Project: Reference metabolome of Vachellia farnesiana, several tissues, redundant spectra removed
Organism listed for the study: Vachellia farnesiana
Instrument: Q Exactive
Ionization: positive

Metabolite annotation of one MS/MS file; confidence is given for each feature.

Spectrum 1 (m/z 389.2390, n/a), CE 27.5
55.0551 / 5.3 [C4H7+], 70.0659 / 32.4 [C4H8N+], 72.0815 / 63.0 [C4H10N+], 83.0498 / 6.3 [C5H7O+], 84.0451 / 7.3 [C4H6NO+], 84.0814 / 15.4 [C5H10N+], 86.0970 / 100.0 [C5H12N+], 127.0392 / 10.5 [C6H7O3+], 129.1023 / 8.7 [C6H13N2O+], 143.1178 / 32.9 [C7H15N2O+], 171.1128 / 28.8 [C8H15N2O2+], 201.1231 / 5.0 [C9H17N2O3+ loss of C8H16N2O3], 219.1340 / 32.5 [C9H19N2O4+ loss of C8H14N2O2], 345.1523 / 8.5
Assignment: C17H33N4O6+; most likely C17H32N4O6 as [M+H]+. No structure assigned.

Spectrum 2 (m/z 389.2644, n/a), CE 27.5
55.0551 / 5.2 [C4H7+], 70.0659 / 24.7 [C4H8N+], 72.0815 / 100.0 [C4H10N+], 84.0813 / 4.9 [C5H10N+], 86.0970 / 14.5 [C5H12N+], 110.0967 / 9.9 [C7H12N+], 128.1071 / 7.3 [C7H14NO+], 131.0492 / 5.8 [C9H7O+], 173.1286 / 4.6 [C8H17N2O2+], 193.0495 / 4.1 [C10H9O4+ loss of C9H28N2O2], 389.2647 / 8.8 [C19H37N2O6+ precursor]
Assignment: The ion is C19H37N2O6+.

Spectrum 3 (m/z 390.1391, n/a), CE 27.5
69.0343 / 10.0 [C4H5O+], 78.0345 / 10.9 [C5H4N+], 81.0342 / 17.4 [C5H5O+], 84.0814 / 5.5 [C5H10N+], 85.0291 / 10.1 [C4H5O2+], 86.0970 / 6.9 [C5H12N+], 96.0446 / 5.5 [C5H6NO+], 106.0291 / 55.6 [C6H4NO+], 109.0287 / 10.8 [C6H5O2+], 124.0394 / 100.0 [C6H6NO2+], 127.0389 / 7.4 [C6H7O3+], 250.0709 / 23.1, 268.0815 / 53.8 [C12H14NO6+ loss of C4H10O4], 390.1385 / 5.6 [C16H24NO10+ precursor]
Assignment: C16H24NO10+; most likely C16H23NO10 as [M+H]+. No structure assigned.
Candidates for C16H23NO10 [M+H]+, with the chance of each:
  O=C(OCC1OC(OCC(O)C(O)CO)C(O)C(O)C1O)c1cccnc1 (in silico): 22%
  none of these: 78%
